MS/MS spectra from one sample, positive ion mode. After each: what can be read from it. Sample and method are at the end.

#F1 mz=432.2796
[87.043, 12] <C4H7O2+>
[89.059, 100] <C4H9O2+>
[291.062, 14]
[355.774, 9]
Annotation: Composition C18H42NO10+; not identified further. RT = 2.0 min

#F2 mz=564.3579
[85.102, 11]
[89.059, 100] <C4H9O2+>
[133.085, 74] <C6H13O3+>
[177.113, 70] <C8H17O4+>
[221.140, 9]
[225.185, 24]
[265.166, 8] <C12H25O6+>
[269.135, 5]
[309.193, 8]
[323.180, 4]
[525.154, 7]
[547.331, 38] <C24H51O13+ (NH3 lost)>
[549.540, 7]
[550.832, 6]
Annotation: Level 3: C24H50O13 | [M+NH4]+ | dodecaethylene glycol or isomer | OCCOCCOCCOCCOCCOCCOCCOCCOCCOCCOCCOCCO. Class: Organic oxygen compounds / Organooxygen compounds. RT = 2.7 min

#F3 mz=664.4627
[57.070, 30] <C4H9+>
[89.060, 78] <C4H9O2+>
[121.065, 14] <C8H9O+>
[133.085, 70] <C6H13O3+>
[134.088, 12]
[165.090, 15] <C10H13O2+>
[177.111, 54] <C8H17O4+>
[277.216, 29] <C18H29O2+>
[309.188, 13]
[321.241, 15] <C20H33O3+>
[647.434, 40] <C34H63O11+ (NH3 lost)>
[648.440, 25]
[649.439, 13]
[664.461, 100] <precursor>
Annotation: Ion C34H66NO11+, likely [M+NH4]+ of C34H62O11; structure open. RT = 3.0 min.
Possible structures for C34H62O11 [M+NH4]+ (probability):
- Oxtoxynol-10, CC(C)(C)CC(C)(C)c1ccc(OCCOCCOCCOCCOCCOCCOCCOCCOCCOCCO)cc1, p=0.48
- CCCCCCCCc1ccc(OCCOCCOCCOCCOCCOCCOCCOCCOCCOCCO)cc1, p=0.10
- none of these, p=0.42

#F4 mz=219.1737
[53.037, 21]
[55.054, 29] <C4H7+ (C11H16O lost)>
[55.936, 35]
[67.055, 29] <C5H7+ (C10H16O lost)>
[77.038, 86] <C6H5+ (C9H18O lost)>
[79.054, 86] <C6H7+ (C9H16O lost)>
[91.054, 21] <C7H7+ (C8H16O lost)>
[93.070, 34] <C7H9+ (C8H14O lost)>
[105.069, 100] <C8H9+ (C7H14O lost)>
[117.070, 36] <C9H9+ (C6H14O lost)>
[119.085, 30] <C9H11+ (C6H12O lost)>
[141.070, 28]
[147.079, 37]
[153.069, 34]
Annotation: Composition C15H23O+; not identified further. RT = 4.1 min

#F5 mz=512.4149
[57.069, 56] <C4H9+>
[83.086, 20] <C6H11+>
[89.060, 89] <C4H9O2+>
[97.101, 24] <C7H13+>
[117.091, 16] <C6H13O2+>
[133.086, 100] <C6H13O3+>
[169.195, 14] <C12H25+>
[177.114, 24]
[327.201, 21] <C14H31O8+ (C12H27N lost)>
[358.808, 28]
[362.821, 15]
[385.785, 12]
[495.389, 24] <C26H55O8+ (NH3 lost)>
[496.397, 17]
Annotation: Ion C26H58NO8+, likely [M+NH4]+ of C26H54O8; structure open. RT = 4.0 min.
Possible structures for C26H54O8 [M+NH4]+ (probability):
- Dodecylheptaglycol, CCCCCCCCCCCCOCCOCCOCCOCCOCCOCCOCCO, p=0.38
- CCCCCCCC(CCCC)OCCOCCOCCOCCOCCOCCOCCO, p=0.04
- none of these, p=0.58

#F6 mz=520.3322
[73.027, 11] <C3H5O2+>
[73.064, 26] <C4H9O+>
[89.059, 100] <C4H9O2+ (piece *CCOCCO)>
[90.062, 14]
[133.085, 15] <C6H13O3+ (piece *CCOCCOCCO)>
[177.113, 42] <C8H17O4+ (piece *CCOCCOCCOCCO)>
[221.142, 9]
[309.187, 9]
[327.207, 16]
[433.792, 16]
[457.704, 9]
[485.301, 11]
[503.304, 31] <C22H47O12+ (NH3 lost)>
[504.303, 9] <C21H46NO12+ (CH4 lost)>
Annotation: [M+NH4]+ of C22H46O12: undecaethylene glycol, OCCOCCOCCOCCOCCOCCOCCOCCOCCOCCOCCO. RT = 2.8 min.
Possible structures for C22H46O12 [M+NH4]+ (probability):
- undecaethylene glycol, OCCOCCOCCOCCOCCOCCOCCOCCOCCOCCOCCO, p=0.91
- none of these, p=0.09

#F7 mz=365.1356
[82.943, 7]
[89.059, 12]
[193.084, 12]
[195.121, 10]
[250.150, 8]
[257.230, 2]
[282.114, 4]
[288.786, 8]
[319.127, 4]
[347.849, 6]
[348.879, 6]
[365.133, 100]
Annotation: Unknown. RT = 3.6 min

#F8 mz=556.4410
[57.069, 16] <C4H9+>
[89.060, 100] <C4H9O2+>
[91.075, 27] <C4H11O2+>
[111.115, 17]
[117.088, 14]
[133.085, 37] <C6H13O3+>
[177.110, 19]
[211.090, 28]
[253.105, 20]
[257.244, 19]
[271.148, 14]
[387.309, 13]
[407.332, 14]
[539.415, 16] <C28H59O9+ (NH3 lost)>
Annotation: Ion C28H62NO9+, likely [M+NH4]+ of C28H58O9; structure open. Class: Organooxygen compounds. RT = 3.9 min.
Possible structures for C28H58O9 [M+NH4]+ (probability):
- Octaethylene glycol monododecyl ether, CCCCCCCCCCCCOCCOCCOCCOCCOCCOCCOCCOCCO, p=0.50
- CCCCCCCOCCOCCOCCOCCOCCOCCOCCOCCOCCCCC, p=0.08
- CCCCCCOCCOCCOCCOCCOCCOCCOCCOCCOCCCCCC, p=0.04
- none of these, p=0.38

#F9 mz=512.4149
[71.085, 71] <C5H11+>
[73.065, 40] <C4H9O+>
[89.060, 69] <C4H9O2+>
[99.117, 56] <C7H15+>
[100.117, 50]
[133.086, 100] <C6H13O3+>
[134.088, 66]
[151.094, 40]
[169.191, 44]
[177.114, 42] <C11H15NO+•>
[257.248, 50] <C16H33O2+>
[258.250, 34]
[283.174, 54] <C12H27O7+>
[495.388, 100] <C26H55O8+ (NH3 lost)>
Annotation: Composition C26H58NO8+; not identified further. Class: Organooxygen compounds. RT = 3.9 min

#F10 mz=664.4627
[57.070, 59] <C4H9+>
[87.044, 18] <C4H7O2+>
[89.059, 100] <C4H9O2+>
[90.065, 8]
[117.068, 7]
[118.075, 8]
[121.062, 10]
[123.081, 12] <C8H11O+>
[133.085, 32] <C6H13O3+>
[147.078, 10]
[159.115, 9]
[165.089, 10]
[233.190, 27] <C16H25O+>
[277.216, 21] <C18H29O2+>
Annotation: Ion C34H66NO11+, likely [M+NH4]+ of C34H62O11; structure open. RT = 3.0 min.
Possible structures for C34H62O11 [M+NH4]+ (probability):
- Oxtoxynol-10, CC(C)(C)CC(C)(C)c1ccc(OCCOCCOCCOCCOCCOCCOCCOCCOCCOCCO)cc1, p=0.48
- CCCCCCCCc1ccc(OCCOCCOCCOCCOCCOCCOCCOCCOCCOCCO)cc1, p=0.10
- none of these, p=0.42

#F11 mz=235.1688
[55.935, 5]
[57.070, 100] <C4H9+ (C11H14O2 lost)>
[58.961, 7]
[59.050, 21] <C3H7O+ (C12H16O lost)>
[71.087, 10]
[105.068, 16]
[123.042, 19]
[125.907, 8]
[153.083, 5]
[177.056, 21]
[179.071, 5]
[179.108, 27]
[222.104, 7]
[235.168, 27] <precursor>
Annotation: Composition C15H23O2+; not identified further. RT = 3.1 min.
Possible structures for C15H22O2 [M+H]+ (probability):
- Petasol, C=C(C)C1CC2(C)C(=CC1=O)CCC(O)C2C, p=0.30
- 3,5-Di-tert-butylsalicylaldehyde, CC(C)(C)c1cc(C=O)c(O)c(C(C)(C)C)c1, p=0.16
- 3,5-Ditert-butyl-4-hydroxybenzaldehyde, CC(C)(C)c1cc(C=O)cc(C(C)(C)C)c1O, p=0.15
- none of these, p=0.39

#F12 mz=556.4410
[57.070, 17] <C4H9+>
[87.041, 24]
[89.058, 78]
[90.063, 19]
[107.069, 27] <C4H11O3+>
[117.090, 27] <C6H13O2+>
[131.069, 30]
[133.087, 100] <C6H13O3+>
[177.111, 64] <C8H17O4+>
[258.246, 17]
[371.226, 30] <C16H35O9+ (C12H27N lost)>
[372.228, 18]
[510.730, 24]
[539.412, 18] <C28H59O9+ (NH3 lost)>
Annotation: Ion C28H62NO9+, likely [M+NH4]+ of C28H58O9; structure open. Class: Organooxygen compounds. RT = 3.7 min.
Possible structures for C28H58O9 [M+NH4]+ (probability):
- Octaethylene glycol monododecyl ether, CCCCCCCCCCCCOCCOCCOCCOCCOCCOCCOCCOCCO, p=0.50
- none of these, p=0.50

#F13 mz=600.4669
[55.055, 23] <C4H7+>
[57.069, 34] <C4H9+>
[67.015, 37]
[73.063, 20]
[89.059, 100] <C4H9O2+>
[91.066, 38]
[97.100, 31] <C7H13+>
[125.023, 33] <C6H5O3+>
[142.937, 21]
[266.882, 10]
Annotation: [M+NH4]+ of C30H62O10: Polidocanol, CCCCCCCCCCCCOCCOCCOCCOCCOCCOCCOCCOCCOCCO, or an isomer much like it. Class: Organooxygen compounds. RT = 4.3 min.
Possible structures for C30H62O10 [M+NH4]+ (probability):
- Polidocanol, CCCCCCCCCCCCOCCOCCOCCOCCOCCOCCOCCOCCOCCO, p=0.44
- CCCCCCOCCOCCOCCOCCOCCOCCOCCOCCOCCOCCCCCC, p=0.08
- CCCCCCCCOCCOCCOCCOCCOCCOCCOCCOCCOCCOCCCC, p=0.07
- CCCCCCCCCCCCC(O)COCCOCCOCCOCCOCCOCCOCCOCCO, p=0.04
- CCCCCCCOCCOCCOCCOCCOCCOCCOCCOCCOCCOCCCCC, p=0.03
- none of these, p=0.34

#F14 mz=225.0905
[51.024, 10] <C4H3+ (C11H10O2 lost)>
[72.079, 13]
[77.039, 100] <C6H5+ (C9H8O2 lost)>
[86.097, 6]
[105.033, 15] <C7H5O+ (C8H8O lost)>
[105.068, 14]
[111.090, 5]
[115.052, 15]
[150.044, 5]
[165.070, 37] <C13H9+ (C2H4O2 lost)>
[166.072, 8]
[194.078, 12]
Annotation: Ion C15H13O2+, likely [M+H]+ of C15H12O2; structure open. RT = 1.5 min.
Possible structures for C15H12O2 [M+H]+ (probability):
- Dibenzoylmethane, O=C(CC(=O)c1ccccc1)c1ccccc1, p=0.44
- Isoflavanone, O=C1c2ccccc2OCC1c1ccccc1, p=0.10
- none of these, p=0.46

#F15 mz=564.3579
[80.947, 4]
[87.043, 26] <C4H7O2+>
[89.059, 100] <C4H9O2+>
[102.068, 9]
[113.056, 19]
[123.039, 12]
[133.086, 26] <C6H13O3+>
[144.103, 22]
[181.081, 3]
[214.928, 13]
[253.039, 8]
Annotation: Composition C24H54NO13+; not identified further. Class: Organooxygen compounds. RT = 2.3 min

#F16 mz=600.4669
[57.070, 94] <C4H9+>
[71.086, 15] <C5H11+>
[89.060, 37] <C4H9O2+>
[123.039, 54]
[133.086, 100] <C6H13O3+>
[135.100, 28]
[137.058, 11]
[173.115, 39]
[177.110, 30]
[215.131, 15] <C14H17NO+•>
[255.145, 18] <C10H23O7+>
[467.816, 8]
[470.438, 3]
Annotation: [M+NH4]+ of C30H62O10: Polidocanol, CCCCCCCCCCCCOCCOCCOCCOCCOCCOCCOCCOCCOCCO, or an isomer much like it. Class: Organooxygen compounds. RT = 4.4 min.
Possible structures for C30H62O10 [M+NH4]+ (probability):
- Polidocanol, CCCCCCCCCCCCOCCOCCOCCOCCOCCOCCOCCOCCOCCO, p=0.44
- CCCCCCCCOCCOCCOCCOCCOCCOCCOCCOCCOCCOCCCC, p=0.07
- CCCCCCOCCOCCOCCOCCOCCOCCOCCOCCOCCOCCCCCC, p=0.05
- none of these, p=0.44

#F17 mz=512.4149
[57.069, 11] <C4H9+>
[83.084, 12]
[85.101, 18] <C6H13+>
[87.044, 25] <C4H7O2+>
[89.059, 79] <C4H9O2+>
[127.147, 11]
[133.085, 100] <C6H13O3+>
[169.195, 16] <C12H25+>
[177.110, 12]
[179.115, 14]
[283.177, 16] <C12H27O7+>
[301.271, 19]
[327.200, 33] <C14H31O8+ (C12H27N lost)>
[495.389, 30] <C26H55O8+ (NH3 lost)>
Annotation: Ion C26H58NO8+, likely [M+NH4]+ of C26H54O8; structure open. Class: Organooxygen compounds. RT = 4.5 min.
Possible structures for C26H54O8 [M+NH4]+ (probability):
- Dodecylheptaglycol, CCCCCCCCCCCCOCCOCCOCCOCCOCCOCCOCCO, p=0.30
- CCCCCCCCCCC(C)OCCOCCOCCOCCOCCOCCOCCO (in silico), p=0.05
- none of these, p=0.65

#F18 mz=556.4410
[57.069, 7] <C4H9+>
[71.085, 26] <C5H11+>
[89.060, 100] <C4H9O2+>
[99.114, 9]
[117.090, 12] <C6H13O2+>
[133.086, 31] <C6H13O3+>
[161.114, 18]
[164.077, 11]
[169.192, 7]
[177.106, 7]
[179.118, 11]
[213.219, 18]
[221.136, 25]
[539.411, 19]
Annotation: Ion C28H62NO9+, likely [M+NH4]+ of C28H58O9; structure open. Class: Organooxygen compounds. RT = 4.3 min.
Possible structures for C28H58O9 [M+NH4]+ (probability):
- Octaethylene glycol monododecyl ether, CCCCCCCCCCCCOCCOCCOCCOCCOCCOCCOCCOCCO, p=0.50
- CCCCCCCOCCOCCOCCOCCOCCOCCOCCOCCOCCCCC, p=0.09
- CCCCCCOCCOCCOCCOCCOCCOCCOCCOCCOCCCCCC, p=0.05
- none of these, p=0.36

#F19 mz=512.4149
[55.054, 7] <C4H7+>
[57.033, 32] <C3H5O+>
[57.070, 100] <C4H9+>
[69.069, 18] <C5H9+>
[71.086, 80] <C5H11+>
[89.061, 50]
[141.069, 17] <C11H9+>
[172.115, 13]
[217.906, 9]
[258.763, 20]
[258.859, 15]
[287.764, 19]
[290.989, 7]
Annotation: Ion C26H58NO8+, likely [M+NH4]+ of C26H54O8; structure open. Class: Organooxygen compounds. RT = 4.3 min.
Possible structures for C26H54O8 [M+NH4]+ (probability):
- Dodecylheptaglycol, CCCCCCCCCCCCOCCOCCOCCOCCOCCOCCOCCO, p=0.53
- none of these, p=0.47

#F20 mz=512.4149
[57.069, 44] <C4H9+>
[71.085, 18] <C5H11+>
[73.065, 18] <C4H9O+>
[85.101, 27] <C6H13+>
[89.059, 74] <C4H9O2+>
[99.115, 21]
[133.086, 100] <C6H13O3+>
[167.068, 17]
[177.111, 22] <C8H17O4+>
[195.119, 17]
[221.136, 17]
[239.150, 16] <C10H23O6+>
[284.179, 13]
[327.201, 12] <C14H31O8+ (C12H27N lost)>
Annotation: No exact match. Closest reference: Polidocanol, CCCCCCCCCCCCOCCOCCOCCOCCOCCOCCOCCOCCOCCO ([M+NH4]+ 600.4681), shifted by -88.0524 (-C4H8O2). 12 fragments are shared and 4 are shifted. Ion C26H58NO8+, neutral C26H54O8. The scaffold is a hypothesis. RT = 4.4 min

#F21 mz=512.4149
[57.071, 9]
[71.085, 47] <C5H11+>
[73.064, 40] <C4H9O+>
[85.100, 35]
[89.060, 100] <C4H9O2+>
[93.031, 14]
[133.088, 12]
[173.096, 13] <C12H13O+>
[198.953, 10]
[242.813, 22]
[399.175, 7]
[419.226, 3]
Annotation: Ion C26H58NO8+, likely [M+NH4]+ of C26H54O8; structure open. Class: Organooxygen compounds. RT = 4.2 min.
Possible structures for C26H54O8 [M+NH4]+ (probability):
- Dodecylheptaglycol, CCCCCCCCCCCCOCCOCCOCCOCCOCCOCCOCCO, p=0.53
- none of these, p=0.47

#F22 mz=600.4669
[55.054, 51] <C4H7+>
[57.069, 100] <C4H9+>
[58.073, 21]
[71.086, 59] <C5H11+>
[73.028, 40] <C3H5O2+>
[89.059, 88] <C4H9O2+>
[90.065, 6]
[91.061, 17]
[103.037, 48]
[133.084, 23]
[193.044, 43]
[196.166, 5]
[283.119, 3]
Annotation: [M+NH4]+ of C30H62O10: Polidocanol, CCCCCCCCCCCCOCCOCCOCCOCCOCCOCCOCCOCCOCCO, or an isomer much like it. Class: Organooxygen compounds. RT = 4.4 min.
Possible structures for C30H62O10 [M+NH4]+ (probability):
- Polidocanol, CCCCCCCCCCCCOCCOCCOCCOCCOCCOCCOCCOCCOCCO, p=0.44
- CCCCCCCCOCCOCCOCCOCCOCCOCCOCCOCCOCCOCCCC, p=0.09
- CCCCCCOCCOCCOCCOCCOCCOCCOCCOCCOCCOCCCCCC, p=0.03
- CCCCCCCOCCOCCOCCOCCOCCOCCOCCOCCOCCOCCCCC, p=0.03
- CCCCCCCCCCCCC(O)COCCOCCOCCOCCOCCOCCOCCOCCO, p=0.03
- none of these, p=0.38

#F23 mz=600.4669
[57.069, 22] <C4H9+>
[85.101, 27] <C6H13+>
[89.059, 100] <C4H9O2+>
[100.120, 27]
[122.988, 17]
[133.085, 58] <C6H13O3+>
[177.112, 32] <C8H17O4+>
[220.124, 26] <C17H16+•>
[301.272, 30] <C18H37O3+>
[327.197, 43]
[414.271, 28] <C18H40NO9+ (C12H26O lost)>
[415.252, 59] <C18H39O10+ (C12H27N lost)>
[519.081, 28]
[600.465, 32] <precursor>
Annotation: Composition C30H66NO10+; not identified further. Class: Organooxygen compounds. RT = 3.7 min

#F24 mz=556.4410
[71.085, 38] <C5H11+>
[83.086, 29] <C6H11+>
[87.044, 23] <C4H7O2+>
[89.060, 100] <C4H9O2+>
[90.066, 29]
[133.087, 60]
[177.115, 46] <C11H15NO+•>
[179.117, 14]
[239.145, 11]
[284.174, 11]
[371.225, 38]
[425.837, 10]
[486.246, 17]
[539.402, 28]
Annotation: Composition C28H62NO9+; not identified further. Class: Organooxygen compounds. RT = 3.8 min

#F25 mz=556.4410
[57.071, 22] <C4H9+>
[58.072, 20]
[59.049, 23] <C3H7O+>
[69.069, 20] <C5H9+>
[73.065, 16] <C4H9O+>
[85.100, 27]
[87.043, 17] <C4H7O2+>
[89.060, 100] <C4H9O2+>
[97.064, 14] <C6H9O+>
[113.133, 14] <C8H17+>
[194.097, 23]
[213.954, 20]
[282.146, 18]
[393.149, 8]
Annotation: Ion C28H62NO9+, likely [M+NH4]+ of C28H58O9; structure open. Class: Organooxygen compounds. RT = 3.9 min.
Possible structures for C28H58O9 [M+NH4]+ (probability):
- Octaethylene glycol monododecyl ether, CCCCCCCCCCCCOCCOCCOCCOCCOCCOCCOCCOCCO, p=0.45
- CCCCCCOCCOCCOCCOCCOCCOCCOCCOCCOCCCCCC, p=0.04
- CCCCCCCOCCOCCOCCOCCOCCOCCOCCOCCOCCCCC, p=0.03
- none of these, p=0.48

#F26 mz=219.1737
[65.040, 52] <C5H5+ (C10H18O lost)>
[77.037, 7]
[79.054, 100] <C6H7+ (C9H16O lost)>
[84.959, 12]
[91.055, 68] <C7H7+ (C8H16O lost)>
[99.928, 4]
[103.051, 8]
[116.058, 13]
[118.066, 13]
[127.053, 12]
[129.069, 12]
[141.073, 8]
[143.083, 13]
Annotation: Composition C15H23O+; not identified further. RT = 4.1 min

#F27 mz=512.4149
[57.069, 23] <C4H9+>
[59.049, 34] <C3H7O+>
[71.085, 21] <C5H11+>
[85.030, 18]
[85.101, 56] <C6H13+>
[89.060, 100] <C4H9O2+>
[90.062, 7]
[133.088, 22]
[134.090, 9]
[312.134, 9]
[469.143, 20]
Annotation: Composition C26H58NO8+; not identified further. Class: Organooxygen compounds. RT = 4.4 min

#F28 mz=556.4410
[73.067, 20]
[89.059, 46] <C4H9O2+>
[125.133, 14] <C9H17+>
[132.071, 7]
[133.085, 100] <C6H13O3+>
[177.112, 27] <C8H17O4+>
[205.139, 14]
[257.247, 27] <C16H33O2+>
[265.158, 10]
[313.128, 11]
[371.224, 8]
[407.100, 8]
[539.411, 16]
[540.423, 8]
Annotation: Ion C28H62NO9+, likely [M+NH4]+ of C28H58O9; structure open. Class: Organooxygen compounds. RT = 4.3 min.
Possible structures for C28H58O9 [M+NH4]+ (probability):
- Octaethylene glycol monododecyl ether, CCCCCCCCCCCCOCCOCCOCCOCCOCCOCCOCCOCCO, p=0.50
- CCCCCCOCCOCCOCCOCCOCCOCCOCCOCCOCCCCCC, p=0.04
- none of these, p=0.46

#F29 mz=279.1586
[57.069, 5] <C4H9+>
[65.038, 100] <C5H5+>
[68.050, 4]
[73.046, 10]
[74.016, 12]
[81.071, 23] <C6H9+ (C10H14O4 lost)>
[93.033, 33] <C6H5O+ (C10H18O3 lost)>
[94.036, 3]
[96.926, 10]
[121.027, 27]
[141.069, 11] <C11H9+ (C5H14O4 lost)>
[150.027, 7]
Annotation: Ion C16H23O4+, likely [M+H]+ of C16H22O4; structure open. Class: Benzene and substituted derivatives. RT = 4.1 min.
Possible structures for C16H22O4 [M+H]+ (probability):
- Dibutyl phthalate, CCCCOC(=O)c1ccccc1C(=O)OCCCC, p=0.30
- Diisobutyl phthalate, CC(C)COC(=O)c1ccccc1C(=O)OCC(C)C, p=0.10
- Octyl hydrogen phthalate, CCCCCCCCOC(=O)c1ccccc1C(=O)O, p=0.08
- Butyl isobutyl phthalate, CCCCOC(=O)c1ccccc1C(=O)OCC(C)C, p=0.03
- none of these, p=0.49

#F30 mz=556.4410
[71.085, 16] <C5H11+>
[73.027, 10] <C3H5O2+>
[89.059, 100] <C4H9O2+>
[111.115, 12]
[117.091, 12] <C6H13O2+>
[123.039, 10]
[133.085, 66] <C6H13O3+>
[177.112, 40] <C8H17O4+>
[195.139, 8] <C12H19O2+>
[309.185, 14]
[371.226, 13] <C16H35O9+ (C12H27N lost)>
[372.228, 17]
[539.416, 12] <C28H59O9+ (NH3 lost)>
[556.439, 11] <precursor>
Annotation: Ion C28H62NO9+, likely [M+NH4]+ of C28H58O9; structure open. Class: Organooxygen compounds. RT = 4.4 min.
Possible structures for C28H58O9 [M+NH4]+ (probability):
- Octaethylene glycol monododecyl ether, CCCCCCCCCCCCOCCOCCOCCOCCOCCOCCOCCOCCO, p=0.50
- CCCCCCCOCCOCCOCCOCCOCCOCCOCCOCCOCCCCC, p=0.07
- CCCCCCOCCOCCOCCOCCOCCOCCOCCOCCOCCCCCC, p=0.04
- none of these, p=0.39

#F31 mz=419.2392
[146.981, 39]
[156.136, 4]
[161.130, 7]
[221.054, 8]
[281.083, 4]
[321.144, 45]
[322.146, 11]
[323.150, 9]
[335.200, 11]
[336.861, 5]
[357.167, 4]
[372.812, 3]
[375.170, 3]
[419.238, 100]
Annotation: Unassigned. RT = 3.5 min

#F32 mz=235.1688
[56.941, 27]
[57.070, 80] <C4H9+ (C11H14O2 lost)>
[67.053, 19] <C5H7+ (C10H16O2 lost)>
[72.935, 12]
[77.038, 18]
[78.041, 25]
[91.055, 100] <C7H7+ (C8H16O2 lost)>
[92.061, 36] <C7H8+•>
[109.081, 30]
[115.054, 11] <C9H7+ (C6H16O2 lost)>
[119.083, 25]
[121.061, 10]
[129.069, 13] <C10H9+ (C5H14O2 lost)>
[142.073, 7]
Annotation: Composition C15H23O2+; not identified further. RT = 3.0 min.
Possible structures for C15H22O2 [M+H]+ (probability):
- 3,5-Di-tert-butylsalicylaldehyde, CC(C)(C)c1cc(C=O)c(O)c(C(C)(C)C)c1, p=0.11
- 3,5-Ditert-butyl-4-hydroxybenzaldehyde, CC(C)(C)c1cc(C=O)cc(C(C)(C)C)c1O, p=0.10
- none of these, p=0.79

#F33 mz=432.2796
[88.075, 30]
[89.060, 100] <C4H9O2+>
[90.062, 57]
[111.079, 21]
[133.085, 34] <C6H13O3+>
[134.089, 28]
[159.085, 4]
[177.110, 32]
[329.206, 11]
[345.792, 14]
[378.233, 9]
[414.779, 4]
Annotation: Composition C18H42NO10+; not identified further. Class: Organooxygen compounds. RT = 2.2 min

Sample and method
Sample origin: Tunicata
Acquired on: 6545 Q-TOF LC/MS
Study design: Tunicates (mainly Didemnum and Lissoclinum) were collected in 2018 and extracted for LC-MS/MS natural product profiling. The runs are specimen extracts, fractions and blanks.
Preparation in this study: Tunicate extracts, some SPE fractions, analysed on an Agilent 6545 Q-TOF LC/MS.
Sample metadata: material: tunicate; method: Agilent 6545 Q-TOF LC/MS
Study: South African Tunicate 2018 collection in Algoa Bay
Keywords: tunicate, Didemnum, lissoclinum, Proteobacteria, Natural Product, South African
